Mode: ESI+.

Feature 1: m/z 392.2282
169.0858 15 C9H13O3+
137.0964 15 C9H13O+
125.0595 15 C7H9O2+
123.0801 36 C8H11O+
121.1013 12 C9H13+
115.0754 40 C6H11O2+
113.0597 73 C6H9O2+
111.0804 26 C7H11O+
109.0651 28 C7H9O+
101.0595 31 C5H9O2+
99.0439 51 C5H7O2+
97.0648 100 C6H9O+
95.0855 18 C7H11+
81.0700 17 C6H9+
Best ion formula, uncertain: C18H34NO8+. RT 11.0 min.

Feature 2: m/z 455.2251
455.2254 100 C21H36NaO9+ precursor
325.1615 16 C15H26NaO6+
295.1520 35 C14H24NaO5+
267.1209 40 C12H20NaO5+
251.1243 16
237.1100 43 C11H18NaO4+
223.0937 17 C10H16NaO4+
209.0782 54 C9H14NaO4+
197.0788 16 C8H14NaO4+
195.0990 18 C9H16NaO3+
193.0832 43 C9H14NaO3+
181.0835 24 C8H14NaO3+
137.0576 18 C6H10NaO2+
123.0417 86 C5H8NaO2+
Ion C21H36NaO9+, likely [M+Na]+ of C21H36O9; structure open. RT 11.1 min.

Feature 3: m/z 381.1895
381.1888 100 C18H30NaO7+ precursor
323.1466 13 C15H24NaO6+ (C3H6O lost)
293.1725 6 C15H26NaO4+ (C3H4O3 lost)
267.1212 8 C12H20NaO5+
237.1098 14 C11H18NaO4+
223.0941 7 C10H16NaO4+
209.0786 49 C9H14NaO4+
195.0996 20 C9H16NaO3+
193.0833 26 C9H14NaO3+
179.1046 7 C9H16NaO2+
179.0679 6 C8H12NaO3+
137.0574 10 C6H10NaO2+
123.0803 6 C8H11O+
123.0417 19 C5H8NaO2+
Ion C18H30NaO7+, likely [M+Na]+ of C18H30O7; structure open. RT 11.1 min.

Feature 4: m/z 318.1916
183.1014 25 C10H15O3+
169.0860 70 C9H13O3+
165.0909 25 C10H13O2+
155.1066 38 C9H15O2+
137.0962 40 C9H13O+
123.0805 36 C8H11O+
115.0754 33 C6H11O2+
113.0596 44 C6H9O2+
109.1013 32 C8H13+
109.0648 49 C7H9O+
101.0598 100 C5H9O2+
99.0440 61 C5H7O2+
97.0648 99 C6H9O+
95.0855 46 C7H11+
Ion C15H28NO6+, likely [M+NH4]+ of C15H24O6; structure open. RT 11.1 min.

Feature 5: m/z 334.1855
169.0860 25 C9H13O3+
139.0752 12 C8H11O2+
125.0599 12 C7H9O2+
123.0805 22 C8H11O+
115.0754 48 C6H11O2+
113.0598 36 C6H9O2+
111.0804 24 C7H11O+
111.0440 14 C6H7O2+
109.0648 37 C7H9O+
101.0597 43 C5H9O2+
99.0441 26 C5H7O2+
97.0648 100 C6H9O+
95.0856 15 C7H11+
85.0285 14 C4H5O2+
Ion C15H28NO7+, likely [M+NH4]+ of C15H24O7; structure open. RT 11.1 min.

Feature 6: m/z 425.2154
425.2122 97 C20H34NaO8+ precursor
351.1761 14
295.1505 26
253.1403 12 C12H22NaO4+
237.1097 100 C11H18NaO4+
223.0940 15 C10H16NaO4+
197.0779 12 C8H14NaO4+
195.0992 25 C9H16NaO3+
193.0833 26 C9H14NaO3+
181.0835 21 C8H14NaO3+
179.0679 38 C8H12NaO3+
177.0881 15 C9H14NaO2+
137.0571 26 C6H10NaO2+
123.0417 79 C5H8NaO2+
Ion C20H34NaO8+, likely [M+Na]+ of C20H34O8; structure open. RT 11.1 min.

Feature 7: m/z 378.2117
141.0910 21 C8H13O2+
123.0806 36 C8H11O+
115.0756 35 C6H11O2+
113.0597 40 C6H9O2+
111.0805 40 C7H11O+
109.0649 19 C7H9O+
101.0597 47 C5H9O2+
99.0805 19 C6H11O+
99.0441 82 C5H7O2+
97.0649 100 C6H9O+
95.0856 29 C7H11+
85.0650 24 C5H9O+
85.0286 18 C4H5O2+
83.0494 21 C5H7O+
Composition C17H32NO8+; not identified further. RT 11.2 min.
Possible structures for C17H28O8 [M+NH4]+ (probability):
C(OCC(COCC1CO1)(COCC1CO1)COCC1CO1)C1CO1, p=0.25
none of these, p=0.75

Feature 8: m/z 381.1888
381.1889 100 C18H30NaO7+ precursor
323.1468 16 C15H24NaO6+ (C3H6O lost)
321.1670 6 C16H26NaO5+ (C2H4O2 lost)
307.1529 6
251.1250 6 C12H20NaO4+
237.1093 16 C11H18NaO4+
223.0944 8 C10H16NaO4+
209.0786 50 C9H14NaO4+
195.0992 21 C9H16NaO3+
193.0837 29 C9H14NaO3+
179.1048 8 C9H16NaO2+
179.0683 7 C8H12NaO3+
137.0570 9 C6H10NaO2+
123.0416 23 C5H8NaO2+
Ion C18H30NaO7+, likely [M+Na]+ of C18H30O7; structure open. RT 11.2 min.

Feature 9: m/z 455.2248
455.2243 100 C21H36NaO9+ precursor
325.1617 16 C15H26NaO6+
295.1505 27
267.1203 43 C12H20NaO5+
251.1253 20 C12H20NaO4+
237.1102 39 C11H18NaO4+
209.0781 61 C9H14NaO4+
193.0836 40 C9H14NaO3+
181.0838 19 C8H14NaO3+
179.0677 17 C8H12NaO3+
151.0731 18 C7H12NaO2+
137.0572 19 C6H10NaO2+
123.0416 90 C5H8NaO2+
121.0625 16 C6H10NaO+
Ion C21H36NaO9+, likely [M+Na]+ of C21H36O9; structure open. RT 11.2 min.

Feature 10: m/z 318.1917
183.1016 25 C10H15O3+
169.0859 78 C9H13O3+
165.0910 28 C10H13O2+
155.1065 43 C9H15O2+
137.0960 38 C9H13O+
123.0804 29 C8H11O+
115.0753 34 C6H11O2+
113.0597 39 C6H9O2+
109.1012 38 C8H13+
109.0648 41 C7H9O+
101.0597 100 C5H9O2+
99.0441 50 C5H7O2+
97.0648 87 C6H9O+
95.0855 40 C7H11+
Ion C15H28NO6+, likely [M+NH4]+ of C15H24O6; structure open. RT 11.2 min.

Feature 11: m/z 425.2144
425.2140 100 C20H34NaO8+ precursor
351.1791 14
295.1517 33 C14H24NaO5+
277.1409 12 C14H22NaO4+
253.1407 13 C12H22NaO4+
237.1098 97 C11H18NaO4+
195.0997 32 C9H16NaO3+
193.0834 35 C9H14NaO3+
181.0839 22 C8H14NaO3+
179.0679 42 C8H12NaO3+
177.0893 19 C9H14NaO2+
137.0573 23 C6H10NaO2+
123.0417 78 C5H8NaO2+
121.0622 11 C6H10NaO+
Ion C20H34NaO8+, likely [M+Na]+ of C20H34O8; structure open. RT 11.2 min.

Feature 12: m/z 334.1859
169.0864 27 C9H13O3+
139.0754 18 C8H11O2+
123.0804 23 C8H11O+
115.0754 52 C6H11O2+
113.0597 36 C6H9O2+
111.0803 30 C7H11O+
111.0440 13 C6H7O2+
109.0649 35 C7H9O+
101.0596 39 C5H9O2+
99.0441 27 C5H7O2+
97.0649 100 C6H9O+
95.0855 15 C7H11+
85.0284 18 C4H5O2+
81.0701 14 C6H9+
Ion C15H28NO7+, likely [M+NH4]+ of C15H24O7; structure open. RT 11.2 min.

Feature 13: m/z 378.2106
141.0912 20 C8H13O2+
123.0803 44 C8H11O+
115.0753 34 C6H11O2+
113.0596 35 C6H9O2+
111.0804 44 C7H11O+
109.0645 17 C7H9O+
101.0599 31 C5H9O2+
99.0804 16 C6H11O+
99.0441 79 C5H7O2+
97.0648 100 C6H9O+
95.0856 22 C7H11+
95.0491 19 C6H7O+
93.0698 17 C7H9+
85.0651 26 C5H9O+
Composition C17H32NO8+; not identified further. RT 11.2 min.
Possible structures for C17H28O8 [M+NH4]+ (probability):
C(OCC(COCC1CO1)(COCC1CO1)COCC1CO1)C1CO1, p=0.25
none of these, p=0.75

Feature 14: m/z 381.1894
381.1884 100 C18H30NaO7+ precursor
323.1473 19 C15H24NaO6+ (C3H6O lost)
293.1728 7 C15H26NaO4+ (C3H4O3 lost)
267.1195 11 C12H20NaO5+
251.1246 9 C12H20NaO4+
237.1096 16 C11H18NaO4+
235.1305 8 C12H20NaO3+
223.0946 11 C10H16NaO4+
209.0785 55 C9H14NaO4+
195.0991 24 C9H16NaO3+
193.0837 28 C9H14NaO3+
179.1047 8 C9H16NaO2+
137.0575 12 C6H10NaO2+
123.0416 23 C5H8NaO2+
Ion C18H30NaO7+, likely [M+Na]+ of C18H30O7; structure open. RT 11.3 min.

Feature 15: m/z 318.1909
183.1014 26 C10H15O3+
169.0859 78 C9H13O3+
165.0910 24 C10H13O2+
155.1067 46 C9H15O2+
137.0961 39 C9H13O+
123.0804 38 C8H11O+
115.0755 33 C6H11O2+
113.0597 43 C6H9O2+
109.1011 32 C8H13+
109.0649 45 C7H9O+
101.0598 100 C5H9O2+
99.0441 52 C5H7O2+
97.0648 96 C6H9O+
95.0855 40 C7H11+
Composition C15H28NO6+; not identified further. RT 11.3 min.

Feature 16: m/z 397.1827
397.1809 83 C17H26FN6O2S+ precursor
365.1554 8 C16H22FN6OS+ (CH4O lost)
323.1467 13 C16H22FN3OS+•
267.1205 21
249.1088 8 C10H13N6O2+
237.1098 52 C9H13N6O2+
223.0934 9 C8H11N6O2+
209.0782 100 C7H9N6O2+
207.0998 15
193.0834 28
181.0828 10 C6H9N6O+
179.0676 9 C6H7N6O+
137.0573 15
123.0415 52
C17H26FN6O2S+ fits the precursor and fragments; [M+H]+ of C17H25FN6O2S. Structure not assigned. RT 11.3 min.

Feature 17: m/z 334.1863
169.0858 35 C9H13O3+
139.0756 16 C8H11O2+
131.0706 17 C6H11O3+
125.0595 13 C7H9O2+
123.0803 24 C8H11O+
115.0754 52 C6H11O2+
113.0597 47 C6H9O2+
111.0804 25 C7H11O+
109.0649 36 C7H9O+
101.0597 44 C5H9O2+
99.0440 29 C5H7O2+
97.0648 100 C6H9O+
95.0854 23 C7H11+
85.0286 13 C4H5O2+
Ion C15H28NO7+, likely [M+NH4]+ of C15H24O7; structure open. RT 11.3 min.

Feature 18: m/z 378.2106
141.0913 16 C8H13O2+
137.0964 16 C9H13O+
123.0805 39 C8H11O+
115.0755 37 C6H11O2+
113.0595 34 C6H9O2+
111.0802 38 C7H11O+
109.0647 18 C7H9O+
101.0597 43 C5H9O2+
99.0440 89 C5H7O2+
97.0648 100 C6H9O+
95.0855 22 C7H11+
85.0648 27 C5H9O+
85.0286 20 C4H5O2+
83.0493 17 C5H7O+
Composition C17H32NO8+; not identified further. RT 11.3 min.
Possible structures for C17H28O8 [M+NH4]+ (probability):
C(OCC(COCC1CO1)(COCC1CO1)COCC1CO1)C1CO1, p=0.25
none of these, p=0.75

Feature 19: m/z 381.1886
381.1890 100 C18H30NaO7+ precursor
323.1461 14 C15H24NaO6+ (C3H6O lost)
293.1730 6 C15H26NaO4+ (C3H4O3 lost)
251.1256 7 C12H20NaO4+
237.1101 20 C11H18NaO4+
223.0943 8 C10H16NaO4+
209.0783 47 C9H14NaO4+
195.0991 22 C9H16NaO3+
193.0838 23 C9H14NaO3+
179.0684 8 C8H12NaO3+
177.0891 7 C9H14NaO2+
137.0575 9 C6H10NaO2+
123.0417 20 C5H8NaO2+
121.0624 7 C6H10NaO+
Ion C18H30NaO7+, likely [M+Na]+ of C18H30O7; structure open. RT 11.4 min.

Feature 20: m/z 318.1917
183.1012 27 C10H15O3+
169.0860 75 C9H13O3+
165.0911 23 C10H13O2+
155.1065 39 C9H15O2+
137.0960 41 C9H13O+
123.0804 43 C8H11O+
115.0754 30 C6H11O2+
113.0596 39 C6H9O2+
109.1012 35 C8H13+
109.0648 43 C7H9O+
101.0597 100 C5H9O2+
99.0441 54 C5H7O2+
97.0648 98 C6H9O+
95.0855 43 C7H11+
Ion C15H28NO6+, likely [M+NH4]+ of C15H24O6; structure open. RT 11.4 min.

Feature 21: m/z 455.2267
455.2226 92 C21H36NaO9+ precursor
325.1615 17 C15H26NaO6+
295.1514 43 C14H24NaO5+
267.1209 49 C12H20NaO5+
251.1246 28 C12H20NaO4+
237.1100 38 C11H18NaO4+
209.0783 66 C9H14NaO4+
195.0993 24 C9H16NaO3+
193.0838 48 C9H14NaO3+
181.0840 29 C8H14NaO3+
179.0674 16 C8H12NaO3+
137.0571 24 C6H10NaO2+
123.0417 100 C5H8NaO2+
121.0621 20 C6H10NaO+
Ion C21H36NaO9+, likely [M+Na]+ of C21H36O9; structure open. RT 11.4 min.

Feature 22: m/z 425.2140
425.2125 98 C20H34NaO8+ precursor
295.1511 34 C14H24NaO5+
253.1401 13 C12H22NaO4+
253.1041 15 C11H18NaO5+
237.1099 100 C11H18NaO4+
235.1309 13 C12H20NaO3+
209.0784 14 C9H14NaO4+
195.0996 29 C9H16NaO3+
193.0834 26 C9H14NaO3+
181.0833 26 C8H14NaO3+
179.0677 32 C8H12NaO3+
177.0889 14 C9H14NaO2+
137.0573 27 C6H10NaO2+
123.0416 89 C5H8NaO2+
Ion C20H34NaO8+, likely [M+Na]+ of C20H34O8; structure open. RT 11.4 min.

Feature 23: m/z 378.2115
157.0853 17 C8H13O3+
141.0911 22 C8H13O2+
123.0802 41 C8H11O+
115.0755 32 C6H11O2+
113.0597 37 C6H9O2+
111.0806 38 C7H11O+
109.0648 15 C7H9O+
101.0598 30 C5H9O2+
99.0441 77 C5H7O2+
97.0648 100 C6H9O+
95.0854 25 C7H11+
85.0647 28 C5H9O+
85.0285 20 C4H5O2+
83.0494 17 C5H7O+
Composition C17H32NO8+; not identified further. RT 11.4 min.
Possible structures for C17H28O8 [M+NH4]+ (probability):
C(OCC(COCC1CO1)(COCC1CO1)COCC1CO1)C1CO1, p=0.25
none of these, p=0.75

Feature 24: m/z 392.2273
169.0857 23 C9H13O3+
137.0961 21 C9H13O+
123.0805 27 C8H11O+
121.1008 16 C9H13+
115.0753 47 C6H11O2+
113.0596 63 C6H9O2+
111.0804 32 C7H11O+
109.0647 23 C7H9O+
101.0596 49 C5H9O2+
99.0442 49 C5H7O2+
97.0648 100 C6H9O+
95.0854 24 C7H11+
95.0491 16 C6H7O+
85.0284 16 C4H5O2+
Ion C18H34NO8+, likely [M+NH4]+ of C18H30O8; structure open. RT 11.5 min.
Possible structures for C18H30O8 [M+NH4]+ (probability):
CC(OCC1CO1)C(OCC1CO1)C(OCC1CO1)C(C)OCC1CO1, p=0.07
C(OCC(COCC1CO1)C(COCC1CO1)COCC1CO1)C1CO1, p=0.04
none of these, p=0.89

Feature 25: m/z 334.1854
169.0859 32 C9H13O3+
139.0753 18 C8H11O2+
131.0702 17 C6H11O3+
125.0593 14 C7H9O2+
123.0804 31 C8H11O+
115.0752 59 C6H11O2+
113.0597 48 C6H9O2+
111.0805 30 C7H11O+
109.0648 38 C7H9O+
101.0597 44 C5H9O2+
99.0439 32 C5H7O2+
97.0648 100 C6H9O+
95.0854 24 C7H11+
85.0283 20 C4H5O2+
Ion C15H28NO7+, likely [M+NH4]+ of C15H24O7; structure open. RT 11.5 min.

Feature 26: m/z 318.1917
183.1015 25 C10H15O3+
179.1065 19
169.0859 74 C9H13O3+
155.1065 34 C9H15O2+
137.0961 42 C9H13O+
123.0804 38 C8H11O+
115.0755 25 C6H11O2+
113.0597 36 C6H9O2+
109.1011 35 C8H13+
109.0648 38 C7H9O+
101.0597 100 C5H9O2+
99.0441 53 C5H7O2+
97.0648 94 C6H9O+
95.0856 44 C7H11+
Ion C15H28NO6+, likely [M+NH4]+ of C15H24O6; structure open. RT 11.5 min.

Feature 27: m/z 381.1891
381.1888 100 C18H30NaO7+ precursor
323.1455 16
267.1210 6 C12H20NaO5+
237.1100 17 C11H18NaO4+
223.0946 8 C10H16NaO4+
209.0786 50 C9H14NaO4+
195.0992 23 C9H16NaO3+
193.0835 27 C9H14NaO3+
179.1042 7 C9H16NaO2+
177.0886 8 C9H14NaO2+
137.0572 7 C6H10NaO2+
123.0803 6 C8H11O+
123.0416 22 C5H8NaO2+
121.0626 7 C6H10NaO+
Ion C18H30NaO7+, likely [M+Na]+ of C18H30O7; structure open. RT 11.5 min.

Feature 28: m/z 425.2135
425.2123 81 C20H34NaO8+ precursor
351.1775 17 C17H28NaO6+ (C3H6O2 lost)
307.1516 15 C15H24NaO5+
295.1511 28 C14H24NaO5+
237.1098 100 C11H18NaO4+
235.1308 13 C12H20NaO3+
209.0786 13 C9H14NaO4+
195.0993 30 C9H16NaO3+
193.0834 30 C9H14NaO3+
181.0835 23 C8H14NaO3+
179.0679 44 C8H12NaO3+
177.0883 18 C9H14NaO2+
137.0572 32 C6H10NaO2+
123.0416 88 C5H8NaO2+
Ion C20H34NaO8+, likely [M+Na]+ of C20H34O8; structure open. RT 11.5 min.

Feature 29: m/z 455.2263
455.2237 100 C21H36NaO9+ precursor
325.1634 18
295.1512 32 C14H24NaO5+
267.1204 47 C12H20NaO5+
251.1259 23 C12H20NaO4+
237.1096 44 C11H18NaO4+
223.0942 14 C10H16NaO4+
209.0785 52 C9H14NaO4+
195.0988 20 C9H16NaO3+
193.0843 41 C9H14NaO3+
181.0836 20 C8H14NaO3+
179.0681 22 C8H12NaO3+
137.0571 23 C6H10NaO2+
123.0416 92 C5H8NaO2+
Ion C21H36NaO9+, likely [M+Na]+ of C21H36O9; structure open. RT 11.5 min.

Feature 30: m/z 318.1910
277.1057 23
169.0860 65 C9H13O3+
165.0907 28 C10H13O2+
155.1066 39 C9H15O2+
137.0962 41 C9H13O+
123.0804 40 C8H11O+
115.0755 32 C6H11O2+
113.0596 38 C6H9O2+
109.1013 46 C8H13+
109.0648 43 C7H9O+
101.0598 100 C5H9O2+
99.0440 53 C5H7O2+
97.0648 100 C6H9O+
95.0856 48 C7H11+
Ion C15H28NO6+, likely [M+NH4]+ of C15H24O6; structure open. RT 11.6 min.

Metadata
Species: Escherichia coli
Acquired on: Q Exactive
Preparation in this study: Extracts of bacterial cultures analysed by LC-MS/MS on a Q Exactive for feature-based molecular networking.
Run details: strain: Nissle
Title: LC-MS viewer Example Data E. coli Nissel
